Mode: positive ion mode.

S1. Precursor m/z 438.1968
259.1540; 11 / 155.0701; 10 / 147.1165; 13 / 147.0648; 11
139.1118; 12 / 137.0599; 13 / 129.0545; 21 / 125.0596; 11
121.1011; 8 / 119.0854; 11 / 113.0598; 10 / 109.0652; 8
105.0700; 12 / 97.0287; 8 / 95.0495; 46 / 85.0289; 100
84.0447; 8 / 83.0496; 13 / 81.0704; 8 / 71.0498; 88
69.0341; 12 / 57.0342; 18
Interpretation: Ion formula C18H32NO11+; adduct and structure open. Energy setting: 27.5.
Assigned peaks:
57.0342: C3H5O+
69.0341: C4H5O+
71.0498: C4H7O+
81.0704: C6H9+
83.0496: C5H7O+
85.0289: C4H5O2+
95.0495: C6H7O+
97.0287: C5H5O2+
105.0700: C8H9+
109.0652: C7H9O+
113.0598: C6H9O2+
119.0854: C9H11+
121.1011: C9H13+
125.0596: C7H9O2+
129.0545: C6H9O3+
137.0599: C8H9O2+
139.1118: C9H15O+
147.0648: C6H11O4+
147.1165: C11H15+
155.0701: C8H11O3+
259.1540: C13H23O5+

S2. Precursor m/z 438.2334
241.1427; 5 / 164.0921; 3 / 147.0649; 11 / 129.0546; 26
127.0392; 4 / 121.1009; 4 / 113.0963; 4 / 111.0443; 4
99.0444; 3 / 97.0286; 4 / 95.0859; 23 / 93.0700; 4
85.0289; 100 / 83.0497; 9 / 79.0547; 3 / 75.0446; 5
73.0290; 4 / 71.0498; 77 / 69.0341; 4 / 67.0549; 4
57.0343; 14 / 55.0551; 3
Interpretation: C19H36NO10+; most likely C19H32O10 as [M+NH4]+. No structure assigned. Energy setting: 27.5.
Assigned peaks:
57.0343: C3H5O+
71.0498: C4H7O+
75.0446: C3H7O2+
83.0497: C5H7O+
85.0289: C4H5O2+
95.0859: C7H11+
111.0443: C6H7O2+
113.0963: C7H13O+
121.1009: C9H13+
129.0546: C6H9O3+
147.0649: C6H11O4+
241.1427: C13H21O4+

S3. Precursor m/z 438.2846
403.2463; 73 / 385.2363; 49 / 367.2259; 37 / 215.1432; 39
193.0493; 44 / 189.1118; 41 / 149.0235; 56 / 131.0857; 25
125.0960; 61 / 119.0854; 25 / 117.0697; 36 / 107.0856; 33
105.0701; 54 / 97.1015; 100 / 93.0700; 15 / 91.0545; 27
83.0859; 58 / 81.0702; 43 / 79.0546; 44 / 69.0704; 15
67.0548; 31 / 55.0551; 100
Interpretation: C24H40NO6+; most likely C24H36O6 as [M+NH4]+. No structure assigned. Energy setting: 27.5.
Assigned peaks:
55.0551: C4H7+
67.0548: C5H7+
69.0704: C5H9+
79.0546: C6H7+
81.0702: C6H9+
83.0859: C6H11+
91.0545: C7H7+
93.0700: C7H9+
97.1015: C7H13+
105.0701: C8H9+
107.0856: C8H11+
117.0697: C9H9+
119.0854: C9H11+
125.0960: C8H13O+
131.0857: C10H11+
149.0235: C8H5O3+
189.1118: C9H17O4+
193.0493: C10H9O4+
215.1432: C15H19O+
367.2259: C24H31O3+ (loss of H9NO3)
385.2363: C24H33O4+ (loss of 2 H2O + NH3)

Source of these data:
Species named by the depositors: Cycas revoluta
Acquired on: Q Exactive
Data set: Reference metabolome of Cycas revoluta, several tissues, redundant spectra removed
